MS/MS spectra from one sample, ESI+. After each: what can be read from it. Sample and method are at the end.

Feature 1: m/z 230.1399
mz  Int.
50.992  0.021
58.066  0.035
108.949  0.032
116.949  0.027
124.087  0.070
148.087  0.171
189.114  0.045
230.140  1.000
The ion is C12H16N5+. Observed at 8.2 min.
Assigned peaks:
- 230.140 precursor
- 189.114 C10H13N4+ (C2H3N lost)
- 148.087 C8H10N3+ (C4H6N2 lost)
- 124.087 C6H10N3+
- 58.066 C3H8N+

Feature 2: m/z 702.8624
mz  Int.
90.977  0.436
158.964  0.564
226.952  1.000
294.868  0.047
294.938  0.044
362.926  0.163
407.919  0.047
Unassigned. Observed at 11.8 min.

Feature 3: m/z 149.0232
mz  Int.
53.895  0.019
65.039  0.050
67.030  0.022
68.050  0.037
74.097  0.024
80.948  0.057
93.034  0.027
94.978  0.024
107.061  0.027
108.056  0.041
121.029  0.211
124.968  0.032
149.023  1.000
The ion is C8H5O3+. Observed at 9.0 min.
Assigned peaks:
- 149.023 precursor
- 121.029 C7H5O2+ (CO lost)
- 93.034 C6H5O+ (C2O2 lost)
- 65.039 C5H5+ (C3O3 lost)

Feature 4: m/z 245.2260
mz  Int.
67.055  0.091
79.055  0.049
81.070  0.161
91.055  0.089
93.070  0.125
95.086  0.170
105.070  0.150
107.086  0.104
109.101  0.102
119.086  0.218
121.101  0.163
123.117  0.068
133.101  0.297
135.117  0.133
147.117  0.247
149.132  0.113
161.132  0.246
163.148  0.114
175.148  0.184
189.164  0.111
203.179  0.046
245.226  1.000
The ion is C18H29+. Observed at 7.9 min.
Assigned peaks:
- 245.226 precursor
- 203.179 C15H23+ (C3H6 lost)
- 189.164 C14H21+ (C4H8 lost)
- 175.148 C13H19+ (C5H10 lost)
- 163.148 C12H19+ (C6H10 lost)
- 161.132 C12H17+ (C6H12 lost)
- 149.132 C11H17+ (C7H12 lost)
- 147.117 C11H15+ (C7H14 lost)
- 135.117 C10H15+
- 133.101 C10H13+
- 123.117 C9H15+
- 121.101 C9H13+
- 119.086 C9H11+
- 109.101 C8H13+
- 107.086 C8H11+
- 105.070 C8H9+
- 95.086 C7H11+
- 93.070 C7H9+
- 91.055 C7H7+
- 81.070 C6H9+
- 79.055 C6H7+
- 67.055 C5H7+

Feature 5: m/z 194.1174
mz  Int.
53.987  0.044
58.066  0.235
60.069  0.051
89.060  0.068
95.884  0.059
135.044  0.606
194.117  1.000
The ion is C11H16NO2+. Observed at 9.1 min.
Assigned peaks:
- 194.117 precursor
- 135.044 C8H7O2+ (C3H9N lost)
- 58.066 C3H8N+
Chance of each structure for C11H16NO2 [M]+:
- (3-carboxyphenyl)methyl-trimethylazanium, C[N+](C)(C)Cc1cccc(C(=O)O)c1, p=0.19
- (4-carboxyphenyl)methyl-trimethylazanium, C[N+](C)(C)Cc1ccc(C(=O)O)cc1, p=0.19
- other, p=0.62

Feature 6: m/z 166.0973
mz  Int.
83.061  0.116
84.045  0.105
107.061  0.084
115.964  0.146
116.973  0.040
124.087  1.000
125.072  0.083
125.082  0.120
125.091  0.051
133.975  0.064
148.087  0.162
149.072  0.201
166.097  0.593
The ion is C8H12N3O+. Observed at 11.7 min.
Assigned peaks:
- 166.097 precursor
- 149.072 C8H9N2O+ (NH3 lost)
- 148.087 C8H10N3+ (H2O lost)
- 125.072 C6H9N2O+ (C2H3N lost)
- 124.087 C6H10N3+ (C2H2O lost)
- 107.061 C6H7N2+ (C2H5NO lost)
- 84.045 C4H6NO+ (C4H6N2 lost)
- 83.061 C4H7N2+ (C4H5NO lost)

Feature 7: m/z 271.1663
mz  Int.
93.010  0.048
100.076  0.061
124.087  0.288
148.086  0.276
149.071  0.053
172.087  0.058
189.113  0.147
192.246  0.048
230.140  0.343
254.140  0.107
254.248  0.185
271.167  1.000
The ion is C14H19N6+. Another ion of the same compound would help confirm this. Observed at 11.8 min.
Assigned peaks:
- 271.167 precursor
- 254.140 C14H16N5+ (NH3 lost)
- 230.140 C12H16N5+ (C2H3N lost)
- 189.113 C10H13N4+ (C4H6N2 lost)
- 172.087 C10H10N3+ (C4H9N3 lost)
- 148.086 C8H10N3+
- 124.087 C6H10N3+

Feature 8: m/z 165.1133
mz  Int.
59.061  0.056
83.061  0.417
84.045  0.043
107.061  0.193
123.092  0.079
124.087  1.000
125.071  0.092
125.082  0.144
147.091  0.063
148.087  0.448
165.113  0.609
The ion is C8H13N4+. Observed at 11.8 min.
Assigned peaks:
- 165.113 precursor
- 148.087 C8H10N3+ (NH3 lost)
- 125.082 C5H9N4+ (C3H4 lost)
- 124.087 C6H10N3+ (C2H3N lost)
- 123.092 C7H11N2+ (CH2N2 lost)
- 107.061 C6H7N2+ (C2H6N2 lost)
- 83.061 C4H7N2+ (C4H6N2 lost)
- 59.061 C2H7N2+

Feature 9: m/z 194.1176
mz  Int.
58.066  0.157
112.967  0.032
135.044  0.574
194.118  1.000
Likely formula C11H15NO2 ([M+H]+, ion C11H16NO2+). Observed at 8.6 min.
Assigned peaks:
- 194.118 precursor
- 135.044 C8H7O2+ (C3H9N lost)
- 58.066 C3H8N+
Chance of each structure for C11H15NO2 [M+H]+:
- 1,3-Benzodioxolylbutanamine, CCC(N)Cc1ccc2c(c1)OCO2, p=0.12
- 3-[[ethyl(methyl)amino]methyl]benzoic acid, CCN(C)Cc1cccc(C(=O)O)c1, p=0.05
- CNC(C)Cc1cccc(C(=O)O)c1 (in silico), p=0.04
- other, p=0.79

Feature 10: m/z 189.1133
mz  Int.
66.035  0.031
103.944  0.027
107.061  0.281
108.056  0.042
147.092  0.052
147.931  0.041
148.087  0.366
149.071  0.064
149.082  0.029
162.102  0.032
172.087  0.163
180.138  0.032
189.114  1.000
The ion is C10H13N4+. Observed at 11.8 min.
Assigned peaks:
- 189.114 precursor
- 172.087 C10H10N3+ (NH3 lost)
- 162.102 C9H12N3+ (HCN lost)
- 149.082 C7H9N4+ (C3H4 lost)
- 148.087 C8H10N3+ (C2H3N lost)
- 147.092 C9H11N2+ (CH2N2 lost)
- 108.056 C5H6N3+ (C5H7N lost)
- 107.061 C6H7N2+ (C4H6N2 lost)
- 66.035 C4H4N+

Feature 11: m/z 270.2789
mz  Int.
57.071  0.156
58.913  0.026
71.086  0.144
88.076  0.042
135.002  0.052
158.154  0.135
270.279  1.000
Likely formula C17H35NO ([M+H]+, ion C17H36NO+). Observed at 7.9 min.
Assigned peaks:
- 270.279 precursor
- 158.154 C9H20NO+
- 88.076 C4H10NO+
- 71.086 C5H11+
- 57.071 C4H9+
Chance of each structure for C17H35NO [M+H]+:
- N,N-bis(2-ethylhexyl)formamide, CCCCC(CC)CN(C=O)CC(CC)CCCC, p=0.24
- N-octylnonanamide, CCCCCCCCNC(=O)CCCCCCCC, p=0.06
- N,N-dioctylformamide, CCCCCCCCN(C=O)CCCCCCCC, p=0.04
- other, p=0.66

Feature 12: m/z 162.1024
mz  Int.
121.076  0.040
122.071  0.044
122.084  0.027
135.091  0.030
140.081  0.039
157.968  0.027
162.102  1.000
The ion is C9H12N3+. Observed at 11.8 min.
Assigned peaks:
- 162.102 precursor
- 135.091 C8H11N2+ (HCN lost)
- 122.084 C7H10N2+•
- 122.071 C6H8N3+ (C3H4 lost)
- 121.076 C7H9N2+ (C2H3N lost)

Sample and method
Species: Rattus norvegicus
MS platform: Q Exactive
Material: blood plasma
Sleep: sleep deprivation
Strain: Sprague Dawley
Extract: methanol-water methanol-water (4:1)
Latitude and longitude as deposited: 42.06 N, 87.67 W
Method: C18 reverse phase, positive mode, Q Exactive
Time: time point 4
Treatment: prebiotic diet (GOS and polydextrose)
Title: ONR Primary - Stool and Plasma
